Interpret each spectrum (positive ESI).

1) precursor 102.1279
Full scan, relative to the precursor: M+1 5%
58.0656:58[C3H8N+ (loss of C3H8)] 60.0811:384[C3H10N+ (loss of C3H6)] 72.0809:43[C4H10N+ (loss of C2H6)] 74.0966:108[C4H12N+ (loss of C2H4)] 102.1279:999[C6H16N+ precursor]
ID: Ion formula C6H16N+; adduct and structure open. Class: Organonitrogen compounds. Confidence 1.00. Observed at 0.4 min. Energy setting: 30.

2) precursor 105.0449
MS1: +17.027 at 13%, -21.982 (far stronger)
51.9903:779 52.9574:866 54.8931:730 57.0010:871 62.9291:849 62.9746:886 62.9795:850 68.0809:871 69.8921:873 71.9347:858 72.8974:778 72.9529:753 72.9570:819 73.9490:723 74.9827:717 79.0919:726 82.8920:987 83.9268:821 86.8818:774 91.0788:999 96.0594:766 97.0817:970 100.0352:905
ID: No confident match or formula. Observed at 0.5 min. Energy setting: 30.

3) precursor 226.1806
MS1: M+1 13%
55.0547:75[C4H7+] 57.0702:67[C4H9+] 67.0544:302[C5H7+] 69.0701:112[C5H9+] 79.0540:213[C6H7+] 81.0700:999[C6H9+] 83.0855:295[C6H11+] 91.0545:96[C7H7+] 93.0700:354[C7H9+] 95.0856:747[C7H11+] 97.1013:112[C7H13+] 107.0859:647[C8H11+] 109.1013:79[C8H13+] 111.0801:123[C7H11O+] 118.0961:56 121.1013:296[C9H13+] 125.0956:58[C8H13O+] 128.1232:62 131.0856:278[C10H11+ (loss of C3H13NO2)] 147.1165:124[C11H15+ (loss of C2H9NO2)] 149.1326:131[C11H17+ (loss of C2H7NO2)] 163.1486:548[C12H19+ (loss of CH5NO2)] 173.1331:846[C13H17+ (loss of 2 H2O + NH3)] 180.1749:304[C12H22N+ (loss of CH2O2)] 191.1434:258[C13H19O+ (loss of H2O + NH3)] 208.1716:71 209.1546:387[C13H21O2+ (loss of NH3)] 226.1806:905[C13H24NO2+ precursor]
ID: Ion formula C13H24NO2+; adduct and structure open. Confidence 1.00. Observed at 0.5 min. Energy setting: 30.

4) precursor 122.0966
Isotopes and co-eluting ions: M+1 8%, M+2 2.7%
79.0544:14[C6H7+ (loss of C2H5N)] 81.0701:8[C6H9+ (loss of C2H3N)] 107.0732:6[C7H9N+•] 122.0966:999[C8H12N+ precursor]
ID: Ion formula C8H12N+; adduct and structure open. Confidence 1.00. Observed at 0.4 min. Energy setting: 30.

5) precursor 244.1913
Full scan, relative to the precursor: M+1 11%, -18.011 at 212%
81.0699:194[C6H9+] 83.0856:360[C6H11+] 95.0858:99[C7H11+] 97.1013:163[C7H13+] 121.1014:145[C9H13+] 163.1489:317[C12H19+ (loss of CH7NO3)] 180.1752:139[C12H22N+ (loss of CH2O2 + H2O)] 181.1597:193[C12H21O+ (loss of CH5NO2)] 226.1804:999[C13H24NO2+ (loss of H2O)]
ID: Likely formula C13H25NO3 ([M+H]+, ion C13H26NO3+). Class: Fatty Acyls. Confidence 0.96. Observed at 0.4 min. Energy setting: 30.
Chance of each structure for C13H25NO3 [M+H]+: 12-formamidododecanoic acid, O=CNCCCCCCCCCCCC(=O)O, p=0.16; N-Undecanoylglycine, CCCCCCCCCCC(=O)NCC(=O)O, p=0.09; 13-amino-13-oxotridecanoic acid, NC(=O)CCCCCCCCCCCC(=O)O (in silico), p=0.03; not listed, p=0.72

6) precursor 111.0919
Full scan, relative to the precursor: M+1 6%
64.9209:14 70.0653:196[C4H8N+ (loss of C2H3N)] 73.9477:14 111.0918:999[C6H11N2+ precursor]
ID: Ion formula C6H11N2+; adduct and structure open. Confidence 0.98. Observed at 0.5 min. Energy setting: 30.

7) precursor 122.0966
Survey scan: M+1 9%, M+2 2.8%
79.0543:14[C6H7+ (loss of C2H5N)] 81.0699:7[C6H9+ (loss of C2H3N)] 107.0732:5[C7H9N+•] 122.0966:999[C8H12N+ precursor]
ID: Ion formula C8H12N+; adduct and structure open. Confidence 1.00. Observed at 0.5 min. Energy setting: 30.

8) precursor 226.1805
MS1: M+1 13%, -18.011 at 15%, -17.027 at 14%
55.0056:52 67.0544:321 69.0701:98 79.0545:78[C6H7+] 81.0700:999[C6H9+] 83.0856:286[C6H11+] 86.0601:75 91.0545:77[C7H7+] 93.0701:411[C7H9+] 95.0857:940[C7H11+] 97.0649:69[C6H9O+] 97.1013:99[C7H13+] 107.0858:596[C8H11+] 109.1013:120[C8H13+] 114.0916:74[C6H12NO+] 121.1013:236[C9H13+] 124.1118:72[C8H14N+] 131.0856:296[C10H11+ (loss of C3H13NO2)] 147.1167:99[C11H15+ (loss of C2H9NO2)] 149.1324:242[C11H17+ (loss of C2H7NO2)] 163.1487:553[C12H19+ (loss of CH5NO2)] 173.1329:953[C13H17+ (loss of 2 H2O + NH3)] 180.1751:381[C12H22N+ (loss of CH2O2)] 191.1434:275[C13H19O+ (loss of H2O + NH3)] 198.1857:61 209.1541:325[C13H21O2+ (loss of NH3)] 226.1812:833[C13H24NO2+ precursor]
ID: Level 3: related to the [M+H-H2O]+ ion of Brassylic acid, O=C(O)CCCCCCCCCCCC(=O)O, with +HN -O (-0.9840 Da). Ion formula C13H24NO2+. The link is tentative. May be an in-source fragment of scan 5. Observed at 0.4 min. Energy setting: 30.

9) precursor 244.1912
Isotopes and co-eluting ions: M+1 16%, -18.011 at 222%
69.0698:103[C5H9+] 81.0698:142[C6H9+] 83.0855:174[C6H11+] 95.0855:118[C7H11+] 97.1014:157[C7H13+] 107.0858:110[C8H11+] 121.1007:90[C9H13+] 163.1482:384[C12H19+ (loss of CH7NO3)] 180.1747:155[C12H22N+ (loss of CH2O2 + H2O)] 181.1586:145[C12H21O+ (loss of CH5NO2)] 198.1859:97[C12H24NO+ (loss of CH2O2)] 226.1805:999[C13H24NO2+ (loss of H2O)]
ID: Likely formula C13H25NO3 ([M+H]+, ion C13H26NO3+). Class: Fatty Acyls. Confidence 0.96. Observed at 0.5 min. Energy setting: 30.
Chance of each structure for C13H25NO3 [M+H]+: 12-formamidododecanoic acid, O=CNCCCCCCCCCCCC(=O)O, p=0.16; N-Undecanoylglycine, CCCCCCCCCCC(=O)NCC(=O)O, p=0.09; 13-amino-13-oxotridecanoic acid, NC(=O)CCCCCCCCCCCC(=O)O (in silico), p=0.03; not listed, p=0.72

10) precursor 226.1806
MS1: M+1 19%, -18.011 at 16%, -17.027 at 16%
54.9454:53 55.0546:76[C4H7+] 57.0704:56[C4H9+] 67.0544:305[C5H7+] 69.0699:110[C5H9+] 72.9948:54 74.0566:54 79.0541:87[C6H7+] 81.0701:999[C6H9+] 83.0854:306[C6H11+] 85.0646:67[C5H9O+] 91.0542:54[C7H7+] 93.0699:309[C7H9+] 95.0856:829[C7H11+] 97.0649:103[C6H9O+] 97.1011:109[C7H13+] 107.0858:539[C8H11+] 111.0802:82[C7H11O+] 112.8573:50 114.0909:66[C6H12NO+] 121.1012:105[C9H13+] 131.0857:375[C10H11+ (loss of C3H13NO2)] 137.9128:55 137.9250:54 147.1168:205[C11H15+ (loss of C2H9NO2)] 149.1335:234[C11H17+ (loss of C2H7NO2)] 152.8530:58 163.1480:410[C12H19+ (loss of CH5NO2)] 173.1326:853[C13H17+ (loss of 2 H2O + NH3)] 180.1745:326[C12H22N+ (loss of CH2O2)] 191.1435:302[C13H19O+ (loss of H2O + NH3)] 209.1546:386[C13H21O2+ (loss of NH3)] 211.0882:56 213.0725:62 226.1810:824[C13H24NO2+ precursor]
ID: Ion formula C13H24NO2+; adduct and structure open. Confidence 1.00. Observed at 0.5 min. Energy setting: 30.

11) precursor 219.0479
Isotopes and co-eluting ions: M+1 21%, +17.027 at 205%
53.0390:144[C4H5+] 95.0493:637[C6H7O+] 105.0448:200 141.0006:914[C6H5O2S+ (loss of C6H6)] 219.0478:999[C12H11O2S+ precursor]
ID: Ion formula C12H11O2S+; adduct and structure open. Class: Benzene and substituted derivatives. Confidence 1.00. Observed at 0.4 min. Energy setting: 30.

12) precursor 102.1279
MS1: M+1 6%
58.0655:47[C3H8N+ (loss of C3H8)] 60.0810:360[C3H10N+ (loss of C3H6)] 74.0966:114[C4H12N+ (loss of C2H4)] 102.1279:999[C6H16N+ precursor]
ID: Ion formula C6H16N+; adduct and structure open. Class: Organonitrogen compounds. Confidence 1.00. Observed at 0.5 min. Energy setting: 30.

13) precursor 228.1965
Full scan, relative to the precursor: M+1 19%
55.0546:154[C4H7+] 67.0543:214[C5H7+] 69.0701:160[C5H9+] 71.0493:52[C4H7O+] 81.0700:411[C6H9+] 83.0856:404[C6H11+] 93.0698:113[C7H9+] 95.0492:41[C6H7O+] 95.0857:999[C7H11+] 97.0653:67[C6H9O+] 97.1012:218[C7H13+] 109.1013:575[C8H13+] 111.0804:67[C7H11O+] 111.1169:50[C8H15+] 119.0856:125[C9H11+] 133.1012:159[C10H13+ (loss of C3H13NO2)] 135.1170:41[C10H15+ (loss of C3H11NO2)] 137.0967:52 141.0006:286 147.1165:47[C11H15+ (loss of C2H11NO2)] 151.1480:66[C11H19+ (loss of C2H7NO2)] 170.0274:50 172.0423:46 175.1485:630[C13H19+ (loss of 2 H2O + NH3)] 193.1593:337[C13H21O+ (loss of H2O + NH3)] 211.1694:140[C13H23O2+ (loss of NH3)] 228.1963:186[C13H26NO2+ precursor]
ID: Ion formula C13H26NO2+; adduct and structure open. Class: Fatty Acyls. Confidence 1.00. Observed at 0.5 min. Energy setting: 30.

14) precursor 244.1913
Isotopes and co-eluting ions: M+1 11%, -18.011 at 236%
61.0583:95 67.0544:78[C5H7+] 68.0047:90 81.0701:313[C6H9+] 83.0856:161[C6H11+] 97.1016:186[C7H13+] 121.1011:96[C9H13+] 163.1489:427[C12H19+ (loss of CH7NO3)] 181.1593:416[C12H21O+ (loss of CH5NO2)] 226.1803:999[C13H24NO2+ (loss of H2O)]
ID: Likely formula C13H25NO3 ([M+H]+, ion C13H26NO3+). Confidence 0.95. Observed at 0.5 min. Energy setting: 30.
Chance of each structure for C13H25NO3 [M+H]+: 12-formamidododecanoic acid, O=CNCCCCCCCCCCCC(=O)O, p=0.16; N-Undecanoylglycine, CCCCCCCCCCC(=O)NCC(=O)O, p=0.09; 13-amino-13-oxotridecanoic acid, NC(=O)CCCCCCCCCCCC(=O)O (in silico), p=0.03; not listed, p=0.72

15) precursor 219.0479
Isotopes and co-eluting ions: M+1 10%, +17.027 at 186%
53.0389:130[C4H5+] 77.0385:50[C6H5+] 95.0493:621[C6H7O+] 105.0448:158 141.0007:929[C6H5O2S+ (loss of C6H6)] 219.0478:999[C12H11O2S+ precursor]
ID: Likely formula C12H10O2S ([M+H]+, ion C12H11O2S+). Class: Benzene and substituted derivatives. Confidence 1.00. Observed at 0.5 min. Energy setting: 30.
Chance of each structure for C12H10O2S [M+H]+: Diphenylsulfone, O=S(=O)(c1ccccc1)c1ccccc1, p=0.45; not listed, p=0.55

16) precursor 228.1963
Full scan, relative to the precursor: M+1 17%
55.0546:169[C4H7+] 67.0546:239[C5H7+] 69.0701:254[C5H9+] 71.0494:55[C4H7O+] 81.0699:419[C6H9+] 83.0856:400[C6H11+] 85.0649:49[C5H9O+] 93.0701:78[C7H9+] 95.0856:999[C7H11+] 97.0653:71[C6H9O+] 97.1015:314[C7H13+] 105.0700:47[C8H9+] 109.1013:456[C8H13+] 111.0804:74[C7H11O+] 119.0858:141[C9H11+] 123.1169:68[C9H15+] 133.1016:185[C10H13+ (loss of C3H13NO2)] 137.0965:70 141.0006:272 147.1169:122[C11H15+ (loss of C2H11NO2)] 149.1329:64[C11H17+ (loss of C2H9NO2)] 151.1482:80[C11H19+ (loss of C2H7NO2)] 170.0277:74 172.0433:70 175.1485:651[C13H19+ (loss of 2 H2O + NH3)] 193.1595:387[C13H21O+ (loss of H2O + NH3)] 211.1703:161[C13H23O2+ (loss of NH3)] 228.1969:187[C13H26NO2+ precursor]
ID: Ion formula C13H26NO2+; adduct and structure open. Class: Fatty Acyls. Confidence 1.00. Observed at 0.5 min. Energy setting: 30.

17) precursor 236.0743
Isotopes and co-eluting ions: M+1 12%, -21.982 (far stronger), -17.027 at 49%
66.0810:45 95.0496:58[C6H7O+] 101.0957:45 141.0005:252[C6H5O2S+ (loss of C6H9N)] 219.0480:999[C12H11O2S+ (loss of NH3)]
ID: [M+NH4]+ of C12H10O2S: Diphenylsulfone, O=S(=O)(c1ccccc1)c1ccccc1. Class: Benzene and substituted derivatives. Confidence 0.95. Observed at 0.4 min. Energy setting: 30.
Chance of each structure for C12H10O2S [M+NH4]+: Diphenylsulfone, O=S(=O)(c1ccccc1)c1ccccc1, p=0.95; not listed, p=0.05

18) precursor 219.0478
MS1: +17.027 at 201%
53.0389:150[C4H5+] 95.0493:753[C6H7O+] 105.0447:212 141.0007:959[C6H5O2S+ (loss of C6H6)] 219.0478:999[C12H11O2S+ precursor]
ID: Likely formula C12H10O2S ([M+H]+, ion C12H11O2S+). Confidence 1.00. Observed at 0.5 min. Energy setting: 30.
Chance of each structure for C12H10O2S [M+H]+: Diphenylsulfone, O=S(=O)(c1ccccc1)c1ccccc1, p=0.45; not listed, p=0.55

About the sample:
Mass spectrometer: Thermo Q Exactive Plus Orbitrap
Method: HILIC, positive mode
Run type: pooled QC
Sample metadata: material: Jejunum
Project: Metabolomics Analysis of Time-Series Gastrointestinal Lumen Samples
